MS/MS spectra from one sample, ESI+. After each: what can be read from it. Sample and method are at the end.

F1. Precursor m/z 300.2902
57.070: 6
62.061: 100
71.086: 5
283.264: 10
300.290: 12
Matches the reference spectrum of Palmitoylethanolamide. Formula C18H37NO2, ion [M+H]+, structure CCCCCCCCCCCCCCCC(=O)NCCO. Chain isomers are possible. Eluted at 5.5 min.
Peaks:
- 57.070: C4H9+
- 62.061: C2H8NO+
- 71.086: C5H11+
- 283.264: C18H35O2+ (NH3 lost)
- 300.290: C18H38NO2+ (precursor)

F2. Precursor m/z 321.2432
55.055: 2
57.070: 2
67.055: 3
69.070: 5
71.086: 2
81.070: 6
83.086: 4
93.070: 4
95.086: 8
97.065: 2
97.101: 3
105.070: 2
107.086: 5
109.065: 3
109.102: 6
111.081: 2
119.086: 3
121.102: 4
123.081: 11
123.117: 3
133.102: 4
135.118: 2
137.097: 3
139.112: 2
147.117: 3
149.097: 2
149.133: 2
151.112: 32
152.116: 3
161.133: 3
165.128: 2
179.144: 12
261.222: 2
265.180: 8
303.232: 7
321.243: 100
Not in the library, but it fragments like FA 18:4 offset by +44.0262 = +C2H4O. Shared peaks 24, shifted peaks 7. That gives C20H32O3 ([M+H]+). The link is tentative. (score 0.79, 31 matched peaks). Eluted at 5.5 min.
Peaks:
- 55.055: C4H7+
- 57.070: C4H9+
- 67.055: C5H7+
- 69.070: C5H9+
- 71.086: C5H11+
- 81.070: C6H9+
- 83.086: C6H11+
- 93.070: C7H9+
- 95.086: C7H11+
- 97.065: C6H9O+
- 97.101: C7H13+
- 105.070: C8H9+
- 107.086: C8H11+
- 109.065: C7H9O+
- 109.102: C8H13+
- 111.081: C7H11O+
- 119.086: C9H11+
- 121.102: C9H13+
- 123.081: C8H11O+ (C12H22O2 lost)
- 123.117: C9H15+ (C11H18O3 lost)
- 133.102: C10H13+ (C10H20O3 lost)
- 135.118: C10H15+ (C10H18O3 lost)
- 137.097: C9H13O+ (C11H20O2 lost)
- 139.112: C9H15O+ (C11H18O2 lost)
- 147.117: C11H15+ (C9H18O3 lost)
- 149.097: C10H13O+ (C10H20O2 lost)
- 149.133: C11H17+ (C9H16O3 lost)
- 151.112: C10H15O+ (C10H18O2 lost)
- 161.133: C12H17+ (C8H16O3 lost)
- 165.128: C11H17O+ (C9H16O2 lost)
- 179.144: C12H19O+ (C8H14O2 lost)
- 265.180: C16H25O3+ (C4H8 lost)
- 303.232: C20H31O2+ (H2O lost)
- 321.243: C20H33O3+ (precursor)

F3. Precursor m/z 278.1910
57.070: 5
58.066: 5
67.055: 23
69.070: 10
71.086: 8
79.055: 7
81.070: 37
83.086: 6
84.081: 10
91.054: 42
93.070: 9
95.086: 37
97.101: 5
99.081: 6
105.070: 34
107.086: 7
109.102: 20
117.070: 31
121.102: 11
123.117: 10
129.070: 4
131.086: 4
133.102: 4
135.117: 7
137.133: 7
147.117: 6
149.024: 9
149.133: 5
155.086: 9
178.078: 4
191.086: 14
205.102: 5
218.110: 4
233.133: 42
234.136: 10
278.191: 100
Ion formula C20H24N+; adduct and structure open. Eluted at 5.5 min.
Peaks:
- 57.070: C4H9+
- 58.066: C3H8N+
- 67.055: C5H7+
- 69.070: C5H9+
- 71.086: C5H11+
- 79.055: C6H7+ (C14H17N lost)
- 81.070: C6H9+ (C14H15N lost)
- 83.086: C6H11+ (C14H13N lost)
- 84.081: C5H10N+ (C15H14 lost)
- 91.054: C7H7+ (C13H17N lost)
- 93.070: C7H9+ (C13H15N lost)
- 95.086: C7H11+ (C13H13N lost)
- 97.101: C7H13+ (C13H11N lost)
- 105.070: C8H9+ (C12H15N lost)
- 107.086: C8H11+ (C12H13N lost)
- 109.102: C8H13+ (C12H11N lost)
- 117.070: C9H9+ (C11H15N lost)
- 121.102: C9H13+ (C11H11N lost)
- 123.117: C9H15+ (C11H9N lost)
- 129.070: C10H9+ (C10H15N lost)
- 131.086: C10H11+ (C10H13N lost)
- 133.102: C10H13+ (C10H11N lost)
- 135.117: C10H15+ (C10H9N lost)
- 137.133: C10H17+ (C10H7N lost)
- 147.117: C11H15+ (C9H9N lost)
- 149.133: C11H17+ (C9H7N lost)
- 155.086: C12H11+ (C8H13N lost)
- 191.086: C15H11+ (C5H13N lost)
- 205.102: C16H13+ (C4H11N lost)
- 233.133: C18H17+ (C2H7N lost)
- 278.191: C20H24N+ (precursor)

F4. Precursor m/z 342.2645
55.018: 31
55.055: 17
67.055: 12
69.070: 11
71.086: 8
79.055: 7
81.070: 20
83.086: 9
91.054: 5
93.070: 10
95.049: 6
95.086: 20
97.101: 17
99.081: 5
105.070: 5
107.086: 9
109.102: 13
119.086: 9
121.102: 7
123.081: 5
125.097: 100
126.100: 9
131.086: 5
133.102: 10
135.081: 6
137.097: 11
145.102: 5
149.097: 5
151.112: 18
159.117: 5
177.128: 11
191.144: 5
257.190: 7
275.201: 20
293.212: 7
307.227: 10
Ion formula C19H36NO4+; adduct and structure open. Eluted at 5.4 min.
Peaks:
- 55.018: C3H3O+
- 55.055: C4H7+
- 67.055: C5H7+
- 69.070: C5H9+
- 71.086: C5H11+
- 79.055: C6H7+
- 81.070: C6H9+
- 83.086: C6H11+
- 91.054: C7H7+
- 93.070: C7H9+
- 95.049: C6H7O+
- 95.086: C7H11+
- 97.101: C7H13+
- 99.081: C6H11O+
- 105.070: C8H9+
- 107.086: C8H11+
- 109.102: C8H13+
- 119.086: C9H11+
- 121.102: C9H13+
- 123.081: C8H11O+
- 125.097: C8H13O+
- 131.086: C10H11+
- 133.102: C10H13+
- 135.081: C9H11O+
- 137.097: C9H13O+
- 145.102: C11H13+ (C8H23NO4 lost)
- 149.097: C10H13O+ (C9H23NO3 lost)
- 151.112: C10H15O+ (C9H21NO3 lost)
- 159.117: C12H15+ (C7H21NO4 lost)
- 177.128: C12H17O+ (C7H19NO3 lost)
- 257.190: C18H25O+ (CH11NO3 lost)
- 275.201: C18H27O2+ (CH9NO2 lost)
- 293.212: C18H29O3+ (CH7NO lost)
- 307.227: C19H31O3+ (H2O + NH3 lost)

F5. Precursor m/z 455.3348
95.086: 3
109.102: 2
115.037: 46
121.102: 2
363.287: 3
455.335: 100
Ion C24H48NaO6+, likely [M+Na]+ of C24H48O6; structure open. Eluted at 5.4 min.
Peaks:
- 95.086: C7H11+
- 109.102: C8H13+
- 115.037: C3H8NaO3+
- 121.102: C9H13+
- 363.287: C21H40NaO3+ (C3H8O3 lost)
- 455.335: C24H48NaO6+ (precursor)

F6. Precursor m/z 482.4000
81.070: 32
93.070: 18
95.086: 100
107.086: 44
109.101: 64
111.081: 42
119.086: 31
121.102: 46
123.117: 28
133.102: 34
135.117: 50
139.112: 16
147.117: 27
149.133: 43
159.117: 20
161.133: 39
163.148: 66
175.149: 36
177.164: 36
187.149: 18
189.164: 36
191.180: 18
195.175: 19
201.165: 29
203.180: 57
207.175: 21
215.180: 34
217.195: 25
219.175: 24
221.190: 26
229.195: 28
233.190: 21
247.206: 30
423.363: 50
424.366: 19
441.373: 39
Best ion formula, uncertain: C32H52NO2+. This ion alone may not settle the call. Eluted at 5.5 min.
Peaks:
- 81.070: C6H9+
- 93.070: C7H9+
- 95.086: C7H11+
- 107.086: C8H11+
- 109.101: C8H13+
- 111.081: C7H11O+
- 119.086: C9H11+
- 121.102: C9H13+
- 123.117: C9H15+
- 133.102: C10H13+
- 135.117: C10H15+
- 139.112: C9H15O+
- 147.117: C11H15+
- 149.133: C11H17+
- 159.117: C12H15+
- 161.133: C12H17+
- 163.148: C12H19+
- 175.149: C13H19+
- 177.164: C13H21+
- 187.149: C14H19+
- 189.164: C14H21+
- 191.180: C14H23+
- 195.175: C13H23O+
- 201.165: C15H21+
- 203.180: C15H23+
- 207.175: C14H23O+
- 215.180: C16H23+
- 217.195: C16H25+
- 219.175: C15H23O+
- 221.190: C15H25O+
- 229.195: C17H25+
- 233.190: C16H25O+
- 247.206: C17H27O+
- 423.363: C30H47O+ (C2H5NO lost)
- 441.373: C30H49O2+ (C2H3N lost)

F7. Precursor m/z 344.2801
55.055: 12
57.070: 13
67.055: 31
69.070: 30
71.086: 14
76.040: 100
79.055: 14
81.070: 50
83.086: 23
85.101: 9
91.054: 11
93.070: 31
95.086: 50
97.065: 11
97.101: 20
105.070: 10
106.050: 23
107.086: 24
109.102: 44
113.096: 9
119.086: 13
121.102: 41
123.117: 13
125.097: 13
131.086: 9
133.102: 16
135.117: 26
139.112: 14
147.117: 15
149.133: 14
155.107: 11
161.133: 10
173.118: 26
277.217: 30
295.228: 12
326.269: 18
Ion formula C19H38NO4+; adduct and structure open. Likely class: Carboxylic acids and derivatives. Eluted at 5.4 min.
Peaks:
- 55.055: C4H7+
- 57.070: C4H9+
- 67.055: C5H7+
- 69.070: C5H9+
- 71.086: C5H11+
- 76.040: C2H6NO2+
- 79.055: C6H7+
- 81.070: C6H9+
- 83.086: C6H11+
- 85.101: C6H13+
- 91.054: C7H7+
- 93.070: C7H9+
- 95.086: C7H11+
- 97.065: C6H9O+
- 97.101: C7H13+
- 105.070: C8H9+
- 106.050: C3H8NO3+
- 107.086: C8H11+
- 109.102: C8H13+
- 113.096: C7H13O+
- 119.086: C9H11+
- 121.102: C9H13+
- 123.117: C9H15+
- 125.097: C8H13O+
- 131.086: C10H11+
- 133.102: C10H13+
- 135.117: C10H15+
- 139.112: C9H15O+
- 147.117: C11H15+ (C8H23NO4 lost)
- 149.133: C11H17+ (C8H21NO4 lost)
- 155.107: C9H15O2+ (C10H23NO2 lost)
- 161.133: C12H17+ (C7H21NO4 lost)
- 173.118: C9H17O3+ (C10H21NO lost)
- 277.217: C18H29O2+ (CH9NO2 lost)
- 295.228: C18H31O3+ (CH7NO lost)
- 326.269: C19H36NO3+ (H2O lost)

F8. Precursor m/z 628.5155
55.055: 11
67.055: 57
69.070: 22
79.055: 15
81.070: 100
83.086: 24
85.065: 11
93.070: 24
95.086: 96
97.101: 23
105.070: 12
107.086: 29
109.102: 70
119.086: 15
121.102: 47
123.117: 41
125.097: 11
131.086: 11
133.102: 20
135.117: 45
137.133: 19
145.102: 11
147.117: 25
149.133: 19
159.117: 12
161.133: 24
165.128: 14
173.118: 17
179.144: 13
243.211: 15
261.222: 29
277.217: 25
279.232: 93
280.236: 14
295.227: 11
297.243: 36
Ion formula C36H70NO7+; adduct and structure open. Eluted at 5.6 min.
Peaks:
- 55.055: C4H7+
- 67.055: C5H7+
- 69.070: C5H9+
- 79.055: C6H7+
- 81.070: C6H9+
- 83.086: C6H11+
- 85.065: C5H9O+
- 93.070: C7H9+
- 95.086: C7H11+
- 97.101: C7H13+
- 105.070: C8H9+
- 107.086: C8H11+
- 109.102: C8H13+
- 119.086: C9H11+
- 121.102: C9H13+
- 123.117: C9H15+
- 125.097: C8H13O+
- 131.086: C10H11+
- 133.102: C10H13+
- 135.117: C10H15+
- 137.133: C10H17+
- 145.102: C11H13+
- 147.117: C11H15+
- 149.133: C11H17+
- 159.117: C12H15+
- 161.133: C12H17+
- 165.128: C11H17O+
- 173.118: C9H17O3+
- 179.144: C12H19O+
- 243.211: C18H27+
- 261.222: C18H29O+
- 277.217: C18H29O2+
- 279.232: C18H31O2+
- 295.227: C18H31O3+
- 297.243: C18H33O3+

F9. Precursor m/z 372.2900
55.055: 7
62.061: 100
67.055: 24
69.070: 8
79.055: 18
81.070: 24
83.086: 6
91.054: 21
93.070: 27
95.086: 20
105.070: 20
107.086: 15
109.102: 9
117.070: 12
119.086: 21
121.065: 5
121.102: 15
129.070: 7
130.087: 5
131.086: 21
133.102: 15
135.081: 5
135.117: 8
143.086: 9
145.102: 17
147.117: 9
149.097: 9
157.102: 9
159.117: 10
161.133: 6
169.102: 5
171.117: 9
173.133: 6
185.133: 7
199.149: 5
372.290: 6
Fragments are those of a N-acylethanolamine. Mass fits NAE 22:6, C24H37NO2, as [M+H]+. Eluted at 5.4 min.
Peaks:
- 55.055: C4H7+
- 62.061: C2H8NO+
- 67.055: C5H7+
- 69.070: C5H9+
- 79.055: C6H7+
- 81.070: C6H9+
- 83.086: C6H11+
- 91.054: C7H7+
- 93.070: C7H9+
- 95.086: C7H11+
- 105.070: C8H9+
- 107.086: C8H11+
- 109.102: C8H13+
- 117.070: C9H9+
- 119.086: C9H11+
- 121.065: C8H9O+
- 121.102: C9H13+
- 129.070: C10H9+
- 130.087: C6H12NO2+
- 131.086: C10H11+
- 133.102: C10H13+
- 135.081: C9H11O+
- 135.117: C10H15+
- 143.086: C11H11+
- 145.102: C11H13+
- 147.117: C11H15+
- 149.097: C10H13O+
- 157.102: C12H13+
- 159.117: C12H15+
- 161.133: C12H17+
- 169.102: C13H13+
- 171.117: C13H15+
- 173.133: C13H17+ (C11H21NO2 lost)
- 185.133: C14H17+ (C10H21NO2 lost)
- 199.149: C15H19+ (C9H19NO2 lost)
- 372.290: C24H38NO2+ (precursor)

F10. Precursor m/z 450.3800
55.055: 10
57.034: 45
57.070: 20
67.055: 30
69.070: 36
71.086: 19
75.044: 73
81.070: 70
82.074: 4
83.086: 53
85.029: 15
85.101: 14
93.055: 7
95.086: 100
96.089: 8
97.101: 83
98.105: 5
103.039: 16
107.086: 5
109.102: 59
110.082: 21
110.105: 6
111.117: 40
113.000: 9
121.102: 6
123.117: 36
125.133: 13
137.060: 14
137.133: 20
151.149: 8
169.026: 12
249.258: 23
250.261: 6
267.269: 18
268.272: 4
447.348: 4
Ion C24H52NO6+, likely [M+NH4]+ of C24H48O6; structure open. Likely class: Fatty Acyls. Eluted at 5.4 min.
Peaks:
- 55.055: C4H7+
- 57.034: C3H5O+
- 57.070: C4H9+
- 67.055: C5H7+
- 69.070: C5H9+
- 71.086: C5H11+
- 75.044: C3H7O2+
- 81.070: C6H9+
- 83.086: C6H11+
- 85.029: C4H5O2+
- 85.101: C6H13+
- 93.055: C3H9O3+
- 95.086: C7H11+
- 97.101: C7H13+
- 103.039: C4H7O3+
- 107.086: C8H11+
- 109.102: C8H13+
- 111.117: C8H15+
- 121.102: C9H13+
- 123.117: C9H15+
- 125.133: C9H17+
- 137.060: C8H9O2+
- 137.133: C10H17+
- 151.149: C11H19+

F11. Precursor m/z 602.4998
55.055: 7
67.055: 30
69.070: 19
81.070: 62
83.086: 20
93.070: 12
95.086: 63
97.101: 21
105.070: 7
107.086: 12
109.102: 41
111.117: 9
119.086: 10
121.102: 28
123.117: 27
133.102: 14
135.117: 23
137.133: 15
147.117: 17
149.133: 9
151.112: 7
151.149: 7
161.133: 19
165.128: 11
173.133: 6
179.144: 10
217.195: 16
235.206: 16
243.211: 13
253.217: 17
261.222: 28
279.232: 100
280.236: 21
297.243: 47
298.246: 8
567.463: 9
Ion formula C34H68NO7+; adduct and structure open. Eluted at 5.4 min.
Peaks:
- 55.055: C4H7+
- 67.055: C5H7+
- 69.070: C5H9+
- 81.070: C6H9+
- 83.086: C6H11+
- 93.070: C7H9+
- 95.086: C7H11+
- 97.101: C7H13+
- 105.070: C8H9+
- 107.086: C8H11+
- 109.102: C8H13+
- 111.117: C8H15+
- 119.086: C9H11+
- 121.102: C9H13+
- 123.117: C9H15+
- 133.102: C10H13+
- 135.117: C10H15+
- 137.133: C10H17+
- 147.117: C11H15+
- 149.133: C11H17+
- 151.112: C10H15O+
- 151.149: C11H19+
- 161.133: C12H17+
- 165.128: C11H17O+
- 173.133: C13H17+
- 179.144: C12H19O+
- 217.195: C16H25+
- 235.206: C16H27O+
- 243.211: C18H27+
- 253.217: C16H29O2+
- 261.222: C18H29O+
- 279.232: C18H31O2+
- 297.243: C18H33O3+
- 567.463: C34H63O6+ (H2O + NH3 lost)

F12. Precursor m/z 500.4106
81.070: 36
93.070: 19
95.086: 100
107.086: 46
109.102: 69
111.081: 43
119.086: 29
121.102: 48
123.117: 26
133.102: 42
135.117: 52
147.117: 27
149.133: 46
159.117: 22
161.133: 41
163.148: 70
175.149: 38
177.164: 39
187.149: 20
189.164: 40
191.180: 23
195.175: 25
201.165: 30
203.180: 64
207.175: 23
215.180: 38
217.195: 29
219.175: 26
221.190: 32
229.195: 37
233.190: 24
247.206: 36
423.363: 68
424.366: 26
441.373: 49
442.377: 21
Best ion formula, uncertain: C32H54NO3+. Eluted at 5.5 min.
Peaks:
- 81.070: C6H9+
- 93.070: C7H9+
- 95.086: C7H11+
- 107.086: C8H11+
- 109.102: C8H13+
- 111.081: C7H11O+
- 119.086: C9H11+
- 121.102: C9H13+
- 123.117: C9H15+
- 133.102: C10H13+
- 135.117: C10H15+
- 147.117: C11H15+
- 149.133: C11H17+
- 159.117: C12H15+
- 161.133: C12H17+
- 163.148: C12H19+
- 175.149: C13H19+
- 177.164: C13H21+
- 187.149: C14H19+
- 189.164: C14H21+
- 191.180: C14H23+
- 195.175: C13H23O+
- 201.165: C15H21+
- 203.180: C15H23+
- 207.175: C14H23O+
- 215.180: C16H23+
- 217.195: C16H25+
- 219.175: C15H23O+
- 221.190: C15H25O+
- 229.195: C17H25+
- 233.190: C16H25O+
- 247.206: C17H27O+
- 423.363: C30H47O+ (C2H7NO2 lost)
- 441.373: C30H49O2+ (C2H5NO lost)

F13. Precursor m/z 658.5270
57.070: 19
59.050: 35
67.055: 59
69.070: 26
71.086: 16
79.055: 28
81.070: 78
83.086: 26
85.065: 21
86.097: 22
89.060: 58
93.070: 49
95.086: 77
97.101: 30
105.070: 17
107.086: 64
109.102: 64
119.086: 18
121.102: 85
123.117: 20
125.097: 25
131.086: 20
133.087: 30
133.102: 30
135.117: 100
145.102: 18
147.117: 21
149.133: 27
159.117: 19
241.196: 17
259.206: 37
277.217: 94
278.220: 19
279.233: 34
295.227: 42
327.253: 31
Ion formula C37H72NO8+; adduct and structure open. Eluted at 5.5 min.
Peaks:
- 57.070: C4H9+
- 59.050: C3H7O+
- 67.055: C5H7+
- 69.070: C5H9+
- 71.086: C5H11+
- 79.055: C6H7+
- 81.070: C6H9+
- 83.086: C6H11+
- 85.065: C5H9O+
- 93.070: C7H9+
- 95.086: C7H11+
- 97.101: C7H13+
- 105.070: C8H9+
- 107.086: C8H11+
- 109.102: C8H13+
- 119.086: C9H11+
- 121.102: C9H13+
- 123.117: C9H15+
- 125.097: C8H13O+
- 131.086: C10H11+
- 133.102: C10H13+
- 135.117: C10H15+
- 145.102: C11H13+
- 147.117: C11H15+
- 149.133: C11H17+
- 159.117: C12H15+
- 241.196: C18H25+
- 259.206: C18H27O+
- 277.217: C18H29O2+
- 279.233: C18H31O2+
- 295.227: C18H31O3+
- 327.253: C19H35O4+

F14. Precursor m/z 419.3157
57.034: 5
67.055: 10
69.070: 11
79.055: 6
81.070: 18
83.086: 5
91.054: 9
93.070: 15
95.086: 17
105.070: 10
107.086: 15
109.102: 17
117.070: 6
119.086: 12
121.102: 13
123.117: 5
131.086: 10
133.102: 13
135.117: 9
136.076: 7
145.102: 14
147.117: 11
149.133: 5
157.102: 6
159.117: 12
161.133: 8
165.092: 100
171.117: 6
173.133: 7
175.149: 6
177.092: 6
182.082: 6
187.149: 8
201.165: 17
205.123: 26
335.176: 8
Ion formula C26H43O4+; adduct and structure open. Eluted at 5.5 min.
Peaks:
- 57.034: C3H5O+
- 67.055: C5H7+
- 69.070: C5H9+
- 79.055: C6H7+
- 81.070: C6H9+
- 83.086: C6H11+
- 91.054: C7H7+
- 93.070: C7H9+
- 95.086: C7H11+
- 105.070: C8H9+
- 107.086: C8H11+
- 109.102: C8H13+
- 117.070: C9H9+
- 119.086: C9H11+
- 121.102: C9H13+
- 123.117: C9H15+
- 131.086: C10H11+
- 133.102: C10H13+
- 135.117: C10H15+
- 145.102: C11H13+
- 147.117: C11H15+
- 149.133: C11H17+
- 157.102: C12H13+
- 159.117: C12H15+
- 161.133: C12H17+
- 165.092: C10H13O2+
- 171.117: C13H15+
- 173.133: C13H17+
- 175.149: C13H19+
- 177.092: C11H13O2+
- 187.149: C14H19+
- 201.165: C15H21+
- 205.123: C13H17O2+

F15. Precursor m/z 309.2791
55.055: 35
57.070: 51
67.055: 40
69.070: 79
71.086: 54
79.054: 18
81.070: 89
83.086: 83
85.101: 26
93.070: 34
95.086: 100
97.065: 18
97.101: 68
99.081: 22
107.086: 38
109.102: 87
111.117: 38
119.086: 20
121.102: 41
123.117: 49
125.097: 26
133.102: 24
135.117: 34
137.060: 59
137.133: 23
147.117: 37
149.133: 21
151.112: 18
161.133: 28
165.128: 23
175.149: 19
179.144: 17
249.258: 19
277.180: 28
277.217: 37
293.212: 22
Ion formula C20H37O2+; adduct and structure open. Likely class: Fatty Acyls. Eluted at 5.4 min.
Peaks:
- 55.055: C4H7+
- 57.070: C4H9+
- 67.055: C5H7+
- 69.070: C5H9+
- 71.086: C5H11+
- 79.054: C6H7+
- 81.070: C6H9+
- 83.086: C6H11+
- 85.101: C6H13+
- 93.070: C7H9+
- 95.086: C7H11+
- 97.065: C6H9O+
- 97.101: C7H13+
- 99.081: C6H11O+
- 107.086: C8H11+
- 109.102: C8H13+
- 111.117: C8H15+ (C12H22O2 lost)
- 119.086: C9H11+ (C11H26O2 lost)
- 121.102: C9H13+ (C11H24O2 lost)
- 123.117: C9H15+ (C11H22O2 lost)
- 125.097: C8H13O+ (C12H24O lost)
- 133.102: C10H13+ (C10H24O2 lost)
- 135.117: C10H15+ (C10H22O2 lost)
- 137.133: C10H17+ (C10H20O2 lost)
- 147.117: C11H15+ (C9H22O2 lost)
- 149.133: C11H17+ (C9H20O2 lost)
- 151.112: C10H15O+ (C10H22O lost)
- 161.133: C12H17+ (C8H20O2 lost)
- 165.128: C11H17O+ (C9H20O lost)
- 179.144: C12H19O+ (C8H18O lost)
- 249.258: C18H33+ (C2H4O2 lost)

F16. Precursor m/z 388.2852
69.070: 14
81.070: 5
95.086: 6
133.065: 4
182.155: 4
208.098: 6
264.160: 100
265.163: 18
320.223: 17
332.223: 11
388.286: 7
Ion C24H38NO3+, likely [M+H]+ of C24H37NO3; structure open. Eluted at 5.5 min.
Peaks:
- 69.070: C5H9+
- 81.070: C6H9+
- 95.086: C7H11+
- 133.065: C9H9O+
- 182.155: C11H20NO+
- 208.098: C11H14NO3+ (C13H24 lost)
- 264.160: C15H22NO3+ (C9H16 lost)
- 320.223: C19H30NO3+ (C5H8 lost)
- 332.223: C20H30NO3+ (C4H8 lost)
- 388.286: C24H38NO3+ (precursor)

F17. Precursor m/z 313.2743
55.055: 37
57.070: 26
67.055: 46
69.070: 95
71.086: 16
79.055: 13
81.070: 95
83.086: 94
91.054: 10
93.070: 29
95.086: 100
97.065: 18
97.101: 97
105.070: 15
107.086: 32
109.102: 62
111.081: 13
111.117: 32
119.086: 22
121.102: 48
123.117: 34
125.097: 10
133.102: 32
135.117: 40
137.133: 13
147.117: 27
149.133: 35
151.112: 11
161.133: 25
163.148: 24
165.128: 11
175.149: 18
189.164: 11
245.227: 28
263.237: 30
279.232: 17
Ion formula C19H37O3+; adduct and structure open. Likely class: Fatty Acyls. Eluted at 5.5 min.
Peaks:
- 55.055: C4H7+
- 57.070: C4H9+
- 67.055: C5H7+
- 69.070: C5H9+
- 71.086: C5H11+
- 79.055: C6H7+
- 81.070: C6H9+
- 83.086: C6H11+
- 91.054: C7H7+
- 93.070: C7H9+
- 95.086: C7H11+
- 97.065: C6H9O+
- 97.101: C7H13+
- 105.070: C8H9+
- 107.086: C8H11+
- 109.102: C8H13+
- 111.081: C7H11O+
- 111.117: C8H15+
- 119.086: C9H11+ (C10H26O3 lost)
- 121.102: C9H13+ (C10H24O3 lost)
- 123.117: C9H15+ (C10H22O3 lost)
- 125.097: C8H13O+ (C11H24O2 lost)
- 133.102: C10H13+ (C9H24O3 lost)
- 135.117: C10H15+ (C9H22O3 lost)
- 137.133: C10H17+ (C9H20O3 lost)
- 147.117: C11H15+ (C8H22O3 lost)
- 149.133: C11H17+ (C8H20O3 lost)
- 151.112: C10H15O+ (C9H22O2 lost)
- 161.133: C12H17+ (C7H20O3 lost)
- 163.148: C12H19+ (C7H18O3 lost)
- 165.128: C11H17O+ (C8H20O2 lost)
- 245.227: C18H29+ (CH8O3 lost)
- 263.237: C18H31O+ (CH6O2 lost)
- 279.232: C18H31O2+ (CH6O lost)

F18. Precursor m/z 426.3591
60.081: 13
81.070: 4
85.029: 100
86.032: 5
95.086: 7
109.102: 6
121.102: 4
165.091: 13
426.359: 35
[M+H]+ of CAR 18:1, C25H47NO4 (rule-based lipid annotation). Eluted at 5.5 min.
Peaks:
- 60.081: C3H10N+
- 81.070: C6H9+
- 85.029: C4H5O2+
- 95.086: C7H11+
- 109.102: C8H13+
- 121.102: C9H13+
- 165.091: C10H13O2+
- 426.359: C25H48NO4+ (precursor)

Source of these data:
Species: Mus musculus
Acquired on: Q-Exactive
Preparation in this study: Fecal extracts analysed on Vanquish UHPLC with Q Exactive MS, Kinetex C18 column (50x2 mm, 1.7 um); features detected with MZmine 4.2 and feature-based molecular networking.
Genotype: Apoe knockout
Material: feces
Project: ApoEKO IHC mousegut
MassIVE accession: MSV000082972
